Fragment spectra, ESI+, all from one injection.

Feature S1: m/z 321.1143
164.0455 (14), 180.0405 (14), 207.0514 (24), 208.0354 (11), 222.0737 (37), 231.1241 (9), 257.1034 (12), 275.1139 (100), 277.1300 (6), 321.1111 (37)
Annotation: Not annotated. It comes off at 4.2 min.

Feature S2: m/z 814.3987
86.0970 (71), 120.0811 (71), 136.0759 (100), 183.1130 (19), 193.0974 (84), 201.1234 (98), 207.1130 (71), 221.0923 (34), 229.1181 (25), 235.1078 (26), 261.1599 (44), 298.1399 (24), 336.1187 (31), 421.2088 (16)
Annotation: Likely formula C39H55N7O12 ([M+H]+, ion C39H56N7O12+). Class: Carboxylic acids and derivatives. Confidence 0.93. It comes off at 4.2 min.
Peak formulas, by exact mass: 86.0970 C5H12N+ | 120.0811 C8H10N+ | 136.0759 C8H10NO+ | 183.1130 C9H15N2O2+ | 193.0974 C10H13N2O2+ | 201.1234 C9H17N2O3+ | 207.1130 C11H15N2O2+ | 221.0923 C11H13N2O3+ | 229.1181 C10H17N2O4+ | 235.1078 C12H15N2O3+ | 261.1599 C15H21N2O2+

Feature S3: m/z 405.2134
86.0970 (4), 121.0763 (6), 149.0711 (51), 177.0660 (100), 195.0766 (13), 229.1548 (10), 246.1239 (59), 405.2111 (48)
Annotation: Likely formula C20H28N4O5 ([M+H]+, ion C20H29N4O5+). Confidence 0.91. It comes off at 4.2 min.
Peak formulas, by exact mass: 86.0970 C5H12N+ | 121.0763 C7H9N2+ | 149.0711 C8H9N2O+ | 177.0660 C9H9N2O2+ | 195.0766 C9H11N2O3+ | 229.1548 C11H21N2O3+ | 246.1239 C13H16N3O2+ | 405.2111 precursor

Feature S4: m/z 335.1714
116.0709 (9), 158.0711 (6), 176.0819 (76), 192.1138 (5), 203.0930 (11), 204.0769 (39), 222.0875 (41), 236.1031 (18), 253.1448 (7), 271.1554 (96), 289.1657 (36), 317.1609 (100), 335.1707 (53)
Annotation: Best formula C16H22N4O4 as [M+H]+; not identified further. It comes off at 4.2 min.
Peak formulas, by exact mass: 116.0709 C5H10NO2+ | 158.0711 C9H8N3+ | 176.0819 C9H10N3O+ | 192.1138 C10H14N3O+ | 203.0930 C10H11N4O+ | 204.0769 C10H10N3O2+ | 222.0875 C10H12N3O3+ | 236.1031 C11H14N3O3+ (C5H9NO lost) | 271.1554 C15H19N4O+ (CH2O2 + H2O lost) | 289.1657 C15H21N4O2+ (CH2O2 lost) | 317.1609 C16H21N4O3+ (H2O lost) | 335.1707 precursor

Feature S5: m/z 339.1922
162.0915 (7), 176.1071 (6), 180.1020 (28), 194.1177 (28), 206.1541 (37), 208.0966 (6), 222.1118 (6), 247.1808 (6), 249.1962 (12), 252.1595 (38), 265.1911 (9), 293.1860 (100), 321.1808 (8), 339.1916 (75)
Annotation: Likely formula C17H26N2O5 ([M+H]+, ion C17H27N2O5+). Class: Carboxylic acids and derivatives. Confidence 0.91. It comes off at 4.3 min.
Peak formulas, by exact mass: 162.0915 C10H12NO+ | 176.1071 C11H14NO+ | 180.1020 C10H14NO2+ | 194.1177 C11H16NO2+ | 206.1541 C13H20NO+ | 208.0966 C11H14NO3+ | 222.1118 C12H16NO3+ | 247.1808 C15H23N2O+ (C2H4O4 lost) | 249.1962 C15H25N2O+ (C2H2O4 lost) | 252.1595 C14H22NO3+ (C3H5NO2 lost) | 265.1911 C15H25N2O2+ (C2H2O3 lost) | 293.1860 C16H25N2O3+ (CH2O2 lost) | 321.1808 C17H25N2O4+ (H2O lost) | 339.1916 precursor

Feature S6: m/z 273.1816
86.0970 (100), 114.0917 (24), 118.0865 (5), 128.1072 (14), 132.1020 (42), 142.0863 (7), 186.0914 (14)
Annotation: Likely formula C13H24N2O4 ([M+H]+, ion C13H25N2O4+). Class: Carboxylic acids and derivatives. Confidence 0.98. It comes off at 4.3 min.
Peak formulas, by exact mass: 86.0970 C5H12N+ | 114.0917 C6H12NO+ | 118.0865 C5H12NO2+ | 128.1072 C7H14NO+ | 132.1020 C6H14NO2+ | 142.0863 C7H12NO2+

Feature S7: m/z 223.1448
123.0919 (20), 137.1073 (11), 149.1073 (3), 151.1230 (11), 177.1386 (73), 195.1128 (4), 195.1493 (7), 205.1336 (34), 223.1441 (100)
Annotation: Ion formula C12H19N2O2+; adduct and structure open. Confidence 1.00. It comes off at 4.3 min.
Peak formulas, by exact mass: 123.0919 C7H11N2+ | 137.1073 C8H13N2+ (C4H6O2 lost) | 149.1073 C9H13N2+ (C3H6O2 lost) | 151.1230 C9H15N2+ (C3H4O2 lost) | 177.1386 C11H17N2+ (CH2O2 lost) | 195.1128 C10H15N2O2+ (C2H4 lost) | 195.1493 C11H19N2O+ (CO lost) | 205.1336 C12H17N2O+ (H2O lost) | 223.1441 precursor

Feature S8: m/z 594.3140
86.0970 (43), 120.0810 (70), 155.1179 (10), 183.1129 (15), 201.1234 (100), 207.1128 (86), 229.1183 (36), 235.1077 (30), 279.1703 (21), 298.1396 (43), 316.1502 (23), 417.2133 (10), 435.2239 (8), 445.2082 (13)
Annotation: Likely formula C28H43N5O9 ([M+H]+, ion C28H44N5O9+). Class: Polypeptides. Confidence 0.97. It comes off at 4.3 min.
Peak formulas, by exact mass: 86.0970 C5H12N+ | 120.0810 C8H10N+ | 155.1179 C8H15N2O+ | 183.1129 C9H15N2O2+ | 201.1234 C9H17N2O3+ | 207.1128 C11H15N2O2+ | 229.1183 C10H17N2O4+ | 235.1077 C12H15N2O3+ | 279.1703 C15H23N2O3+ | 298.1396 C13H20N3O5+ | 316.1502 C13H22N3O6+ | 435.2239 C21H31N4O6+ | 445.2082 C22H29N4O6+

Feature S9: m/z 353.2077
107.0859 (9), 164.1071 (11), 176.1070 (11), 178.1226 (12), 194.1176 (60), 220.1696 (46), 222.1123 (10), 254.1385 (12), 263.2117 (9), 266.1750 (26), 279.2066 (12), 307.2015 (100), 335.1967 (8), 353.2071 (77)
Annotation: Likely formula C18H28N2O5 ([M+H]+, ion C18H29N2O5+). Class: Carboxylic acids and derivatives. Confidence 0.93. It comes off at 4.3 min.
Peak formulas, by exact mass: 107.0859 C8H11+ | 164.1071 C10H14NO+ | 176.1070 C11H14NO+ | 178.1226 C11H16NO+ | 194.1176 C11H16NO2+ | 220.1696 C14H22NO+ | 222.1123 C12H16NO3+ | 254.1385 C13H20NO4+ (C5H9NO lost) | 263.2117 C16H27N2O+ (C2H2O4 lost) | 266.1750 C15H24NO3+ (C3H5NO2 lost) | 279.2066 C16H27N2O2+ (C2H2O3 lost) | 307.2015 C17H27N2O3+ (CH2O2 lost) | 335.1967 C18H27N2O4+ (H2O lost) | 353.2071 precursor

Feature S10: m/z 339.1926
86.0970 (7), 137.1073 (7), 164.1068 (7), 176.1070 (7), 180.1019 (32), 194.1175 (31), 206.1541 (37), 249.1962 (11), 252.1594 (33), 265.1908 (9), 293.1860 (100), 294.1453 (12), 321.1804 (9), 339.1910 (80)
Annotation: Likely formula C17H26N2O5 ([M+H]+, ion C17H27N2O5+). Class: Carboxylic acids and derivatives. Confidence 0.90. It comes off at 4.3 min.
Peak formulas, by exact mass: 86.0970 C5H12N+ | 137.1073 C8H13N2+ | 164.1068 C10H14NO+ | 176.1070 C11H14NO+ | 180.1019 C10H14NO2+ | 194.1175 C11H16NO2+ | 206.1541 C13H20NO+ | 249.1962 C15H25N2O+ (C2H2O4 lost) | 252.1594 C14H22NO3+ (C3H5NO2 lost) | 265.1908 C15H25N2O2+ (C2H2O3 lost) | 293.1860 C16H25N2O3+ (CH2O2 lost) | 294.1453 C16H22O5+• | 321.1804 C17H25N2O4+ (H2O lost) | 339.1910 precursor

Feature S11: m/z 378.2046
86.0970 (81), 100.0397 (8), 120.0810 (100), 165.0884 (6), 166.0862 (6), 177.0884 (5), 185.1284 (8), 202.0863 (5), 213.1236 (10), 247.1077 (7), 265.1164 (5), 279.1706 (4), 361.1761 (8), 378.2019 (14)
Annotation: Likely formula C19H27N3O5 ([M+H]+, ion C19H28N3O5+). Confidence 0.97. It comes off at 4.4 min.
Peak formulas, by exact mass: 86.0970 C5H12N+ | 100.0397 C4H6NO2+ | 120.0810 C8H10N+ | 166.0862 C9H12NO2+ | 185.1284 C9H17N2O2+ | 202.0863 C12H12NO2+ | 213.1236 C10H17N2O3+ | 247.1077 C13H15N2O3+ | 279.1706 C15H23N2O3+ (C4H5NO2 lost) | 361.1761 C19H25N2O5+ (NH3 lost) | 378.2019 precursor

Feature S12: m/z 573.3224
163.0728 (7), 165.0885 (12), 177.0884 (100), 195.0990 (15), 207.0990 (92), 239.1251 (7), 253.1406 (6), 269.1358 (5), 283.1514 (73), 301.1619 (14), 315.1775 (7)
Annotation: No confident match or formula. It comes off at 4.4 min.

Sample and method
Species: Alteromonas
Mass spectrometer: Q Exactive
Preparation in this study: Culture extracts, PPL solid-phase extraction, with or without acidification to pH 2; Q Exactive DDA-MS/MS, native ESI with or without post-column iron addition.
Sample metadata: extract: PPL SPE, not acidified; medium: iron-supplemented medium; genotype: wild type
Data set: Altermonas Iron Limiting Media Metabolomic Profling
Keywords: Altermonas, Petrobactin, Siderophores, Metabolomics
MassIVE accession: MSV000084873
